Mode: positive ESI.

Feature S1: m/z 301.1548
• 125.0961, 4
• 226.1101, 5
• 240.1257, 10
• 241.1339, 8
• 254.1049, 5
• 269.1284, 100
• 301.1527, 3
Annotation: Ion C17H21N2O3+, likely [M+H]+ of C17H20N2O3; structure open. Elutes at 354 s.
Peak assignments: 301.1527 = C17H21N2O3+ (precursor); 269.1284 = C16H17N2O2+; 241.1339 = C15H17N2O+; 240.1257 = C15H16N2O+•; 125.0961 = C8H13O+

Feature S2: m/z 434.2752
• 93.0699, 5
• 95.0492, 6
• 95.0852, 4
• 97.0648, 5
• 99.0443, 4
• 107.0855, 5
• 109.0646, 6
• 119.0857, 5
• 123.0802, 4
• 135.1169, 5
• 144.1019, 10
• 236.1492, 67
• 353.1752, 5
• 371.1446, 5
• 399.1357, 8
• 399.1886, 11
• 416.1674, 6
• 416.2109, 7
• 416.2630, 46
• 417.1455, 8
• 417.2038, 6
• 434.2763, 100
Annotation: Ion C21H40NO8+; neutral C21H39NO8, RDBE 3; structure open. Elutes at 354 s.
Peak assignments: 434.2763 = C21H40NO8+ (precursor); 416.2630 = C21H38NO7+; 236.1492 = C10H22NO5+; 144.1019 = C7H14NO2+; 135.1169 = C10H15+; 119.0857 = C9H11+; 109.0646 = C7H9O+; 107.0855 = C8H11+; 99.0443 = C5H7O2+; 97.0648 = C6H9O+; 95.0852 = C7H11+; 95.0492 = C6H7O+; 93.0699 = C7H9+

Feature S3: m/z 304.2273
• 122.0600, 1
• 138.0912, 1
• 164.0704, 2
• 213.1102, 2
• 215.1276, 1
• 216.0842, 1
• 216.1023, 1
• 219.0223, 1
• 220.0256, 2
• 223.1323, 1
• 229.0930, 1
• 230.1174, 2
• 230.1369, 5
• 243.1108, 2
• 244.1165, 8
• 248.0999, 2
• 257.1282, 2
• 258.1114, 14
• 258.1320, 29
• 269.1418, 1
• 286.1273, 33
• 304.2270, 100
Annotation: Unassigned. Elutes at 355 s.

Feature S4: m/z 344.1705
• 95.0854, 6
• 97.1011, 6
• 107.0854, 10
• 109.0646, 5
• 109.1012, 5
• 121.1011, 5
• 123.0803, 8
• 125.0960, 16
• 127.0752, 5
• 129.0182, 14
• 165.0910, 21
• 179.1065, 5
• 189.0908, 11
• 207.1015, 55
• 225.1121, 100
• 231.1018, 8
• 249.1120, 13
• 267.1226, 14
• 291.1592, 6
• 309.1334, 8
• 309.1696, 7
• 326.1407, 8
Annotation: Ion C16H26NO7+, likely [M+NH4]+ of C16H22O7; structure open. Elutes at 356 s.
Peak assignments: 309.1334 = C16H21O6+; 267.1226 = C14H19O5+; 249.1120 = C14H17O4+; 231.1018 = C14H15O3+; 225.1121 = C12H17O4+; 207.1015 = C12H15O3+; 189.0908 = C12H13O2+; 179.1065 = C11H15O2+; 165.0910 = C10H13O2+; 129.0182 = C5H5O4+; 127.0752 = C7H11O2+; 125.0960 = C8H13O+; 109.1012 = C8H13+; 109.0646 = C7H9O+; 107.0854 = C8H11+; 97.1011 = C7H13+; 95.0854 = C7H11+

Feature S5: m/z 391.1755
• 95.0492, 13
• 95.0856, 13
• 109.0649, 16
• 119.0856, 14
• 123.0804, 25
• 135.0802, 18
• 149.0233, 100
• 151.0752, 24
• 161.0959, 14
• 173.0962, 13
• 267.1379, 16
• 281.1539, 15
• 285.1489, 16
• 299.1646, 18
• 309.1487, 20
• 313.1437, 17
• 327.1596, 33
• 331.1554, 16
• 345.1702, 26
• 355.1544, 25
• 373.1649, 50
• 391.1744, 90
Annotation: The ion is C21H27O7+. Elutes at 364 s.
Peak assignments: 391.1744 = C21H27O7+ (precursor); 373.1649 = C21H25O6+; 355.1544 = C21H23O5+; 345.1702 = C20H25O5+; 327.1596 = C20H23O4+; 313.1437 = C19H21O4+; 309.1487 = C20H21O3+; 299.1646 = C19H23O3+; 285.1489 = C18H21O3+; 281.1539 = C19H21O2+; 267.1379 = C18H19O2+; 173.0962 = C12H13O+; 161.0959 = C11H13O+; 151.0752 = C9H11O2+; 149.0233 = C8H5O3+; 135.0802 = C9H11O+; 119.0856 = C9H11+; 109.0649 = C7H9O+; 95.0856 = C7H11+; 95.0492 = C6H7O+

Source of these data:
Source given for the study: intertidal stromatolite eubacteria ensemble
MS platform: Q Exactive
Preparation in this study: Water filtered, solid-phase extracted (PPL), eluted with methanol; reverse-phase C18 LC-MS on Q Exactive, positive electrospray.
Run details: material: pool water (dissolved organic matter); site: S6; setting: stromatolite barrage pool; method: C18 reverse phase, positive ESI, Q Exactive
Study: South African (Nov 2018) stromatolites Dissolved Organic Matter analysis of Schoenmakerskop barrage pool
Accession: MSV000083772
